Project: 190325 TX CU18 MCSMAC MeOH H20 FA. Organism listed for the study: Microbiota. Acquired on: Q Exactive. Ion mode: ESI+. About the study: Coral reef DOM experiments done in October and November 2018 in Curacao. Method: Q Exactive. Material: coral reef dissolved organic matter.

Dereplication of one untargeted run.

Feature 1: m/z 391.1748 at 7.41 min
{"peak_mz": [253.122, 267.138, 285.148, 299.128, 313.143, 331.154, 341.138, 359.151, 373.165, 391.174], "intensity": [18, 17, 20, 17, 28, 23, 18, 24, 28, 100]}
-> Peaks explained: 373.165 C21H25O6+, 359.151 C20H23O6+, 331.154 C19H23O5+, 313.143 C19H21O4+. Composition C21H27O7+; not identified further. Estimated probability 1.00.

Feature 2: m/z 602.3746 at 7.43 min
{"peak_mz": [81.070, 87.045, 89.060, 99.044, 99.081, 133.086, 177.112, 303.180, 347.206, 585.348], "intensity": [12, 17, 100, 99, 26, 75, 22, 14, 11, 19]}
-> Assigned ions: 133.086 C6H13O3+, 99.081 C6H11O+, 99.044 C5H7O2+, 89.060 C4H9O2+. Likely formula C27H52O13 ([M+NH4]+, ion C27H56NO13+). Estimated probability 1.00.

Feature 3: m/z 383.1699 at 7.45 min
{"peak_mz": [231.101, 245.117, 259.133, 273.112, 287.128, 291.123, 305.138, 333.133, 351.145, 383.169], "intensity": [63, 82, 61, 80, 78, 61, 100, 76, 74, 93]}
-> Fragment formulas: 305.138 C17H21O5+, 245.117 C15H17O3+. Likely formula C19H26O8 ([M+H]+, ion C19H27O8+). Estimated probability 0.94.

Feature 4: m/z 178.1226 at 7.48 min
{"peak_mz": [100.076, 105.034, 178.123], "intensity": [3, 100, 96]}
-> Composition C11H16NO+; not identified further. Estimated probability 1.00.

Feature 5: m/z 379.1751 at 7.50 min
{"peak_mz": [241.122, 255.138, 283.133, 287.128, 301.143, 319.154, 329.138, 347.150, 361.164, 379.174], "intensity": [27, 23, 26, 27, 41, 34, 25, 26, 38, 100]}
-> Fragments: 319.154 C18H23O5+, 301.143 C18H21O4+, 241.122 C16H17O2+. Likely formula C20H26O7 ([M+H]+, ion C20H27O7+). Estimated probability 0.96.

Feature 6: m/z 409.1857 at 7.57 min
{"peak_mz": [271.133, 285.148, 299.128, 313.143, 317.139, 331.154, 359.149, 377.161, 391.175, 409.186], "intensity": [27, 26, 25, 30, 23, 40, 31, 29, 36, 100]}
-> Assigned ions: 391.175 C21H27O7+, 377.161 C20H25O7+, 359.149 C20H23O6+, 331.154 C19H23O5+. Likely formula C21H28O8 ([M+H]+, ion C21H29O8+). Estimated probability 0.95.

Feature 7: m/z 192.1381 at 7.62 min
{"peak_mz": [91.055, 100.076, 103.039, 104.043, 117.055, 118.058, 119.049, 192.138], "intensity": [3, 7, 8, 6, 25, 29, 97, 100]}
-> Assigned ions: 119.049 C8H7O+, 100.076 C5H10NO+. Composition C12H18NO+; not identified further. Estimated probability 1.00.

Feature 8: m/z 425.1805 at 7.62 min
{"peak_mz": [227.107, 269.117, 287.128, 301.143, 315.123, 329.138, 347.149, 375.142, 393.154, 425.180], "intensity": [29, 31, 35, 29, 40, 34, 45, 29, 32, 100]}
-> Fragments: 347.149 C19H23O6+, 329.138 C19H21O5+, 315.123 C18H19O5+, 287.128 C17H19O4+. Likely formula C21H28O9 ([M+H]+, ion C21H29O9+). Estimated probability 0.96.

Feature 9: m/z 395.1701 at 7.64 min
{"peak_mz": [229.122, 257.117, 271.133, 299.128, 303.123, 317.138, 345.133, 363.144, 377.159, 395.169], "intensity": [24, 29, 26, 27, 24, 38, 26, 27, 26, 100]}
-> Assigned ions: 363.144 C19H23O7+, 317.138 C18H21O5+, 299.128 C18H19O4+, 271.133 C17H19O3+, 257.117 C16H17O3+, 229.122 C15H17O2+. Likely formula C20H26O8 ([M+H]+, ion C20H27O8+). Estimated probability 0.97.

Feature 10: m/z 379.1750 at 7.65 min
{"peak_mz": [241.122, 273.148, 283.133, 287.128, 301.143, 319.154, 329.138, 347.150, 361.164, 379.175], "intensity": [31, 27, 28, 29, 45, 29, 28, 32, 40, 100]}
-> Peaks explained: 361.164 C20H25O6+, 347.150 C19H23O6+, 301.143 C18H21O4+. Composition C20H27O7+; not identified further. Estimated probability 1.00.

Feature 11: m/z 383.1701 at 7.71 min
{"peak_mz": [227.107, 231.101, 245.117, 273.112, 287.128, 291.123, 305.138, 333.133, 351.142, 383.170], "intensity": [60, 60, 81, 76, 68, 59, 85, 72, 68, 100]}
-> Main product ions: 305.138 C17H21O5+, 273.112 C16H17O4+, 245.117 C15H17O3+. Likely formula C19H26O8 ([M+H]+, ion C19H27O8+). Estimated probability 0.94.

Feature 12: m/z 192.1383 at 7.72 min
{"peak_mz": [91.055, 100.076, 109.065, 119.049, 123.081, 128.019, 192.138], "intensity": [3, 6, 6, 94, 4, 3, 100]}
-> Fragments: 119.049 C8H7O+, 109.065 C7H9O+, 100.076 C5H10NO+. Composition C12H18NO+; not identified further. Class: Benzene and substituted derivatives. Estimated probability 1.00.

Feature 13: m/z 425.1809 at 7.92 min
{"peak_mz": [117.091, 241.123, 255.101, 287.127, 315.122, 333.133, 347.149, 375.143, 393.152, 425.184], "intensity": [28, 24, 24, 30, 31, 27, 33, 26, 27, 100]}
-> Main product ions: 347.149 C19H23O6+, 315.122 C18H19O5+. Composition C21H29O9+; not identified further. Estimated probability 1.00.

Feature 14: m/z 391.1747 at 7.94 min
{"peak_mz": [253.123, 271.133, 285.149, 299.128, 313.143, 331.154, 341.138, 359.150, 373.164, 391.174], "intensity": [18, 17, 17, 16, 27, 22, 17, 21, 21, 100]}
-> Fragments: 373.164 C21H25O6+, 359.150 C20H23O6+, 331.154 C19H23O5+, 313.143 C19H21O4+, 285.149 C18H21O3+, 253.123 C17H17O2+. Composition C21H27O7+; not identified further. Estimated probability 1.00.

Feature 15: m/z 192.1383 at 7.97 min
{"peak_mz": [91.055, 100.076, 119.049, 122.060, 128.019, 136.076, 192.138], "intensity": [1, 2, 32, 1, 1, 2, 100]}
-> Assigned ions: 136.076 C8H10NO+, 119.049 C8H7O+. Composition C12H18NO+; not identified further. Estimated probability 1.00.

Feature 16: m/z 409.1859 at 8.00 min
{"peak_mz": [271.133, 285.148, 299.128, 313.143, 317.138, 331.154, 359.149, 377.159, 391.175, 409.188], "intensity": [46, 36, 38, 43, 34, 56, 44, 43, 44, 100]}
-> Fragment formulas: 377.159 C20H25O7+, 331.154 C19H23O5+, 313.143 C19H21O4+, 299.128 C18H19O4+, 285.148 C18H21O3+, 271.133 C17H19O3+. Likely formula C21H28O8 ([M+H]+, ion C21H29O8+). Estimated probability 0.94.

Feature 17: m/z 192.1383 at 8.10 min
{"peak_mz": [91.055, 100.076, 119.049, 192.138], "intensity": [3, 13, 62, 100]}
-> Fragments: 119.049 C8H7O+, 100.076 C5H10NO+, 91.055 C7H7+. [M+H]+ of C12H17NO: DEET, CCN(CC)C(=O)c1cccc(C)c1, or an isomer much like it. Estimated probability 0.94.
Ranked candidates for C12H17NO [M+H]+: DEET, CCN(CC)C(=O)c1cccc(C)c1: 47%; other: 53%

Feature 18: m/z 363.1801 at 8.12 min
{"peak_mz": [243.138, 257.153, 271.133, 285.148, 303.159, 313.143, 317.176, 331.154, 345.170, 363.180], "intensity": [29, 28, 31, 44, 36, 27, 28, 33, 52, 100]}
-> Assigned ions: 345.170 C20H25O5+, 331.154 C19H23O5+, 303.159 C18H23O4+, 285.148 C18H21O3+, 271.133 C17H19O3+, 243.138 C16H19O2+. Composition C20H27O6+; not identified further. Estimated probability 1.00.

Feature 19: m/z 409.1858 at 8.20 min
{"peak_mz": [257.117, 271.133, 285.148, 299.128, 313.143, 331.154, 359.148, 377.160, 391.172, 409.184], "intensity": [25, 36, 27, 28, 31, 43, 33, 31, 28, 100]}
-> Assigned ions: 331.154 C19H23O5+, 271.133 C17H19O3+. Likely formula C21H28O8 ([M+H]+, ion C21H29O8+). Estimated probability 0.97.

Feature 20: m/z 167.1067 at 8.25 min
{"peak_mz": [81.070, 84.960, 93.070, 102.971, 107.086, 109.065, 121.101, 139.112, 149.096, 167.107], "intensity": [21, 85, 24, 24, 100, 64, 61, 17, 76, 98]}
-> Assigned ions: 149.096 C10H13O+, 107.086 C8H11+. Composition C10H15O2+; not identified further. Estimated probability 1.00.

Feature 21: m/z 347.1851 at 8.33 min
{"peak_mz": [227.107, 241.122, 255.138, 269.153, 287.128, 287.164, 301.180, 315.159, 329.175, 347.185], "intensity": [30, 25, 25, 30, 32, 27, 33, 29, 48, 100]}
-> Assigned ions: 329.175 C20H25O4+, 315.159 C19H23O4+, 301.180 C19H25O3+, 287.128 C17H19O4+, 269.153 C18H21O2+, 227.107 C15H15O2+. Composition C20H27O5+; not identified further. Estimated probability 1.00.

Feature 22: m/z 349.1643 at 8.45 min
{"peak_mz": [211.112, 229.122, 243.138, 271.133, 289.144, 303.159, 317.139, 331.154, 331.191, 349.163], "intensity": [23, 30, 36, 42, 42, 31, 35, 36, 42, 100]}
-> Fragments: 317.139 C18H21O5+, 303.159 C18H23O4+, 289.144 C17H21O4+, 271.133 C17H19O3+, 243.138 C16H19O2+, 229.122 C15H17O2+. Composition C19H25O6+; not identified further. Estimated probability 1.00.

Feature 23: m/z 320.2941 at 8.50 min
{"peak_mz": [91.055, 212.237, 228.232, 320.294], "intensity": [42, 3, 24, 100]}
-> Likely formula C21H38NO ([M]+, ion C21H38NO+). Estimated probability 0.92.
Ranked candidates for C21H38NO [M]+: benzyl-(12-hydroxydodecyl)-dimethylazanium, C[N+](C)(CCCCCCCCCCCCO)Cc1ccccc1: 48%; benzyl-(2-hydroxydodecyl)-dimethylazanium, CCCCCCCCCCC(O)C[N+](C)(C)Cc1ccccc1: 12%; benzyl-(11-hydroxydodecyl)-dimethylazanium, CC(O)CCCCCCCCCC[N+](C)(C)Cc1ccccc1: 10%; other: 30%

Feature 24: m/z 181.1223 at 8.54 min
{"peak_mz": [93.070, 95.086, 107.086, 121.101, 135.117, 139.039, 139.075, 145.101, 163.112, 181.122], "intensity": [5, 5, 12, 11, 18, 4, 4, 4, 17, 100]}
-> The precursor loses H2O (water) to 163.112, CH2O2 (formic acid (or H2O + CO)) to 135.117, C3H6O2 (methyl acetate or propionic acid) to 107.086. Neutral formula C11H16O2 ([M+H]+); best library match Dihydroactinidiolide, SMILES CC1(C)CCCC2(C)OC(=O)C=C12.

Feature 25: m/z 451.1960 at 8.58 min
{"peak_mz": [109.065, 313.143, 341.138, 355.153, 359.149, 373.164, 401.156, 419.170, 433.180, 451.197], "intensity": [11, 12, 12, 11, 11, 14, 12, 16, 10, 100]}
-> Assigned ions: 419.170 C22H27O8+, 109.065 C7H9O+. Composition C23H31O9+; not identified further. Estimated probability 0.99.

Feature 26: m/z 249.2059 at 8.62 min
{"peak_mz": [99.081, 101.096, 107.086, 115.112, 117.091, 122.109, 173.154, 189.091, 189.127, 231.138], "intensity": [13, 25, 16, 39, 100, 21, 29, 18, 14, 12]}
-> Peaks explained: 173.154 C10H21O2+, 117.091 C6H13O2+, 115.112 C7H15O+, 107.086 C8H11+, 101.096 C6H13O+, 99.081 C6H11O+. Likely formula C13H28O4 ([M+H]+, ion C13H29O4+). Estimated probability 0.96.

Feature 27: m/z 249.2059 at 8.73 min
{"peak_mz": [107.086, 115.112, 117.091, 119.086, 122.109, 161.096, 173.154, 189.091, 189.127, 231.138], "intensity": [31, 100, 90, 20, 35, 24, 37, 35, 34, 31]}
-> Assigned ions: 117.091 C6H13O2+, 115.112 C7H15O+. Likely formula C13H28O4 ([M+H]+, ion C13H29O4+). Class: Organooxygen compounds. Estimated probability 0.97.

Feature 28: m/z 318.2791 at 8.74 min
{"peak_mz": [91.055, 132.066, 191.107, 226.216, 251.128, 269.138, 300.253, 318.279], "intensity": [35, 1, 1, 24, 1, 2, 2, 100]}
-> Fragments: 226.216 C14H28NO+, 91.055 C7H7+. Likely formula C21H36NO ([M]+, ion C21H36NO+). Estimated probability 0.92.
Ranked candidates for C21H36NO [M]+: CC(=O)CCCCCCCCCC[N+](C)(C)Cc1ccccc1 (in silico): 18%; other: 82%

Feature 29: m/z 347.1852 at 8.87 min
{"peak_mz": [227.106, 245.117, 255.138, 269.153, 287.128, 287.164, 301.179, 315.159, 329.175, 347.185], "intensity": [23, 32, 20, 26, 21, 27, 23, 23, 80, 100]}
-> Main product ions: 329.175 C20H25O4+, 315.159 C19H23O4+, 287.128 C17H19O4+, 245.117 C15H17O3+, 227.106 C15H15O2+. Composition C20H27O5+; not identified further. Estimated probability 1.00.

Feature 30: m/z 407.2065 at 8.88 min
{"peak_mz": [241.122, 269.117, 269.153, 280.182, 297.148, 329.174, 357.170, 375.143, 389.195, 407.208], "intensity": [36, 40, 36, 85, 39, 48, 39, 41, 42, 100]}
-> Assigned ions: 357.170 C21H25O5+, 241.122 C16H17O2+. Likely formula C22H30O7 ([M+H]+, ion C22H31O7+). Estimated probability 0.93.

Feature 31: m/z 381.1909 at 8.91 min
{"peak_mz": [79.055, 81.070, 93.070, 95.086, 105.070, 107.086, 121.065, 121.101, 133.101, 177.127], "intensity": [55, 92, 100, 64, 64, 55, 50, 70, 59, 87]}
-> Peaks explained: 177.127 C12H17O+, 93.070 C7H9+, 81.070 C6H9+. Best ion formula, uncertain: C20H29O7+. Estimated probability 0.78.

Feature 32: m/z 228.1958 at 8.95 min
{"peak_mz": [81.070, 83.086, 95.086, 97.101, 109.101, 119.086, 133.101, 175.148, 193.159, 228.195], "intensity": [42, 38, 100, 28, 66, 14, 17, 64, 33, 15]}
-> Assigned ions: 109.101 C8H13+, 95.086 C7H11+. Composition C13H26NO2+; not identified further. Estimated probability 1.00.

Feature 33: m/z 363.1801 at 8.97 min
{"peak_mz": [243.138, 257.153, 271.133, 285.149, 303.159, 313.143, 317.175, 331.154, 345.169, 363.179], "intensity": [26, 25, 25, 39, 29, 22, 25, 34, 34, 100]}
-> Fragments: 345.169 C20H25O5+, 331.154 C19H23O5+, 303.159 C18H23O4+, 285.149 C18H21O3+, 271.133 C17H19O3+, 243.138 C16H19O2+. Composition C20H27O6+; not identified further. Estimated probability 1.00.

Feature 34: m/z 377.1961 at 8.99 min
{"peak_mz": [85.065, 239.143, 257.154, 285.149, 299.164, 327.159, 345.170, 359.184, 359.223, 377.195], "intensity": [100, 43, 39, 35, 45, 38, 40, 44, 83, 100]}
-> Assigned ions: 299.164 C19H23O3+, 85.065 C5H9O+. Composition C21H29O6+; not identified further. Estimated probability 0.99.

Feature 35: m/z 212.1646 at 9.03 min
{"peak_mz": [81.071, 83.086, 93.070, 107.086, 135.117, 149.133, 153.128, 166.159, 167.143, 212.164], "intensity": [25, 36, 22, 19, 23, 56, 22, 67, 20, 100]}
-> Fragments: 166.159 C11H20N+, 149.133 C11H17+, 83.086 C6H11+, 81.071 C6H9+. Composition C12H22NO2+; not identified further. Estimated probability 1.00.

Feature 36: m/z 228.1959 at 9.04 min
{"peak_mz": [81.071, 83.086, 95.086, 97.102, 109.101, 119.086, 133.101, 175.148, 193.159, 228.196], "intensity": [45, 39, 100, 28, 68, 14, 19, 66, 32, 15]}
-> Assigned ions: 175.148 C13H19+, 109.101 C8H13+, 95.086 C7H11+, 81.071 C6H9+. Composition C13H26NO2+; not identified further. Class: Fatty Acyls. Estimated probability 1.00.

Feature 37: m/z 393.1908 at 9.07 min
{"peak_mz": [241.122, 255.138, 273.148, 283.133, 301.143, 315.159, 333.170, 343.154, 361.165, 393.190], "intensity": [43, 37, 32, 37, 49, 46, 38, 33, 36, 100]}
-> Peaks explained: 333.170 C19H25O5+, 315.159 C19H23O4+, 301.143 C18H21O4+, 241.122 C16H17O2+. Likely formula C21H28O7 ([M+H]+, ion C21H29O7+). Estimated probability 0.85.

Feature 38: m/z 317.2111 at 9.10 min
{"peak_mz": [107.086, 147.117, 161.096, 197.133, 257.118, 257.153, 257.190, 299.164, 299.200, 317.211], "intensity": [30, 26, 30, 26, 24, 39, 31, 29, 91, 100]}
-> Composition C20H29O3+; not identified further. Estimated probability 1.00.
